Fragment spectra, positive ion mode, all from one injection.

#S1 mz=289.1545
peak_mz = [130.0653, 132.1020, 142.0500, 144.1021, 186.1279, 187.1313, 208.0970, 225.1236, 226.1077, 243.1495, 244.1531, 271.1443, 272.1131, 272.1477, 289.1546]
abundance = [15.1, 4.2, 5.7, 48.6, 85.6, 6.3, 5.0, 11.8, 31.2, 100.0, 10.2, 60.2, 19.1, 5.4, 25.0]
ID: Ion C16H21N2O3+, likely [M+H]+ of C16H20N2O3; structure open. Class: Carboxylic acids and derivatives. RT 192 s.
Peak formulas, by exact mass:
m/z 289.1546 C16H21N2O3+ precursor
m/z 271.1443 C16H19N2O2+ (H2O lost)
m/z 243.1495 C15H19N2O+ (CH2O2 lost)
m/z 225.1236 C11H17N2O3+ (C5H4 lost)
m/z 208.0970 C11H14NO3+ (C5H7N lost)
m/z 186.1279 C13H16N+
m/z 144.1021 C7H14NO2+
m/z 142.0500 C6H8NO3+
m/z 132.1020 C6H14NO2+
m/z 130.0653 C9H8N+

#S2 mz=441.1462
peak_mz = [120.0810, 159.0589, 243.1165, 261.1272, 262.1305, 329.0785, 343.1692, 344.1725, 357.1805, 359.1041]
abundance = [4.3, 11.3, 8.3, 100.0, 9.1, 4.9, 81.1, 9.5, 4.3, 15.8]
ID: No annotation. RT 194 s.

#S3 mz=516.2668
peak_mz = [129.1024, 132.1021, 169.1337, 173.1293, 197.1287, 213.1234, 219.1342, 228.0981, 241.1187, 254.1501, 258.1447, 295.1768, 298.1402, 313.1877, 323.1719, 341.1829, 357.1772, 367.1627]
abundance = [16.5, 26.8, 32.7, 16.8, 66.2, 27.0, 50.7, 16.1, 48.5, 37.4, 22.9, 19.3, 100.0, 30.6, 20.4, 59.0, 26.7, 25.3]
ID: Ion C22H38N5O9+, likely [M+H]+ of C22H37N5O9; structure open. Class: Carboxylic acids and derivatives. RT 172 s.
Peak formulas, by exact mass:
m/z 357.1772 C15H25N4O6+
m/z 341.1829 C15H25N4O5+
m/z 323.1719 C15H23N4O4+
m/z 313.1877 C14H25N4O4+
m/z 298.1402 C13H20N3O5+
m/z 295.1768 C14H23N4O3+
m/z 258.1447 C11H20N3O4+
m/z 254.1501 C12H20N3O3+
m/z 241.1187 C11H17N2O4+
m/z 228.0981 C9H14N3O4+
m/z 219.1342 C9H19N2O4+
m/z 213.1234 C10H17N2O3+
m/z 197.1287 C10H17N2O2+
m/z 173.1293 C8H17N2O2+
m/z 169.1337 C9H17N2O+
m/z 132.1021 C6H14NO2+
m/z 129.1024 C6H13N2O+

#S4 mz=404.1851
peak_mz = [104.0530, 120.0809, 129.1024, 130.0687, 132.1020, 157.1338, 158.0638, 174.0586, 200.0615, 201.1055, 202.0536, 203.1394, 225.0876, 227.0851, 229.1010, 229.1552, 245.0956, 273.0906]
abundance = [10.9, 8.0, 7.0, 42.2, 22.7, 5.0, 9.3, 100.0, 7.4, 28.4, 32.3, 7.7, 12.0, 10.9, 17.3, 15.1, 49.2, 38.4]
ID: Ion C17H30N3O6S+, likely [M+H]+ of C17H29N3O6S; structure open. Class: Carboxylic acids and derivatives. RT 176 s.
Peak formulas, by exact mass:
m/z 273.0906 C11H17N2O4S+
m/z 245.0956 C10H17N2O3S+
m/z 229.1552 C11H21N2O3+
m/z 229.1010 C10H17N2O2S+
m/z 227.0851 C10H15N2O2S+
m/z 225.0876 C10H13N2O4+
m/z 203.1394 C9H19N2O3+
m/z 202.0536 C8H12NO3S+
m/z 201.1055 C9H17N2OS+
m/z 174.0586 C7H12NO2S+
m/z 158.0638 C7H12NOS+
m/z 157.1338 C8H17N2O+
m/z 132.1020 C6H14NO2+
m/z 130.0687 C6H12NS+
m/z 129.1024 C6H13N2O+
m/z 104.0530 C4H10NS+

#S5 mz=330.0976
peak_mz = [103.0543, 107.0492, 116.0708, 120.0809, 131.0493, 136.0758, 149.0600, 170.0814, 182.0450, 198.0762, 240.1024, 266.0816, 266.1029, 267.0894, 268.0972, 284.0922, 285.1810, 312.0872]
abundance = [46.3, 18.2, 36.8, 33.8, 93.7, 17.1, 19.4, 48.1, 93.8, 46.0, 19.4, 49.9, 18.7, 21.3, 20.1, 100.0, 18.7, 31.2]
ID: Ion C17H16NO6+, likely [M+H]+ of C17H15NO6; structure open. RT 173 s.
Peak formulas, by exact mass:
m/z 312.0872 C17H14NO5+ (H2O lost)
m/z 284.0922 C16H14NO4+ (CH2O2 lost)
m/z 268.0972 C16H14NO3+ (CH2O3 lost)
m/z 267.0894 C16H13NO3+•
m/z 266.0816 C16H12NO3+ (CH2O2 + H2O lost)
m/z 240.1024 C15H14NO2+ (C2H2O4 lost)
m/z 198.0762 C9H12NO4+
m/z 182.0450 C8H8NO4+
m/z 149.0600 C9H9O2+
m/z 136.0758 C8H10NO+
m/z 131.0493 C9H7O+
m/z 116.0708 C5H10NO2+
m/z 107.0492 C7H7O+
m/z 103.0543 C8H7+

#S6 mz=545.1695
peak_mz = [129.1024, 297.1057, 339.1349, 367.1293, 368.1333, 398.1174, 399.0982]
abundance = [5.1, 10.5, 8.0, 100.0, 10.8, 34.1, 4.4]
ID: Unknown. RT 190 s.

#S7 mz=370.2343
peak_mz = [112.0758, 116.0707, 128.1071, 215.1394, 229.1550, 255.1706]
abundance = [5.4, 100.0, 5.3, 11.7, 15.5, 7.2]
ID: Ion C18H32N3O5+, likely [M+H]+ of C18H31N3O5; structure open. Class: Carboxylic acids and derivatives. RT 193 s.
Peak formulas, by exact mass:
m/z 255.1706 C13H23N2O3+
m/z 229.1550 C11H21N2O3+
m/z 215.1394 C10H19N2O3+
m/z 128.1071 C7H14NO+
m/z 116.0707 C5H10NO2+
m/z 112.0758 C6H10NO+

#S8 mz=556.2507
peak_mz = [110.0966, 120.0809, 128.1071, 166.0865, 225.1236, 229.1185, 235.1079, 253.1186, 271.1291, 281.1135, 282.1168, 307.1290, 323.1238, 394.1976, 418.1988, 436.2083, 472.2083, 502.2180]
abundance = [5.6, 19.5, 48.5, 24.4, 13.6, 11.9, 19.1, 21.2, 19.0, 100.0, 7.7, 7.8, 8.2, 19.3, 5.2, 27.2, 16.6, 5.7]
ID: Ion C25H38N3O11+, likely [M+H]+ of C25H37N3O11; structure open. RT 181 s.
Peak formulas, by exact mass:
m/z 502.2180 C25H32N3O8+ (3 H2O lost)
m/z 472.2083 C24H30N3O7+ (CH8O4 lost)
m/z 436.2083 C21H30N3O7+
m/z 418.1988 C21H28N3O6+
m/z 394.1976 C19H28N3O6+
m/z 323.1238 C15H19N2O6+
m/z 307.1290 C15H19N2O5+
m/z 281.1135 C13H17N2O5+
m/z 271.1291 C12H19N2O5+
m/z 253.1186 C12H17N2O4+
m/z 235.1079 C12H15N2O3+
m/z 229.1185 C10H17N2O4+
m/z 225.1236 C11H17N2O3+
m/z 166.0865 C9H12NO2+
m/z 128.1071 C7H14NO+
m/z 110.0966 C7H12N+

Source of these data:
Organism: Bacillus sp. OV752
Mass spectrometer: Q Exactive
Study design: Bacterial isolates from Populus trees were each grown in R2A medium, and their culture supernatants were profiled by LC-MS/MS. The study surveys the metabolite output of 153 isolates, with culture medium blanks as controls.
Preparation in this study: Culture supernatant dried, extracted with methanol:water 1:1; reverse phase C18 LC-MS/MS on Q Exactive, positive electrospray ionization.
Extract: methanol-water (1:1)
Method: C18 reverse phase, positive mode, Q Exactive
Medium: R2A
Strain: Bacillus sp. OV752
Material: culture supernatant
Title: Populus trees 153 microbial isolates
Tags: Populus tree, Plant-microbiome
Repository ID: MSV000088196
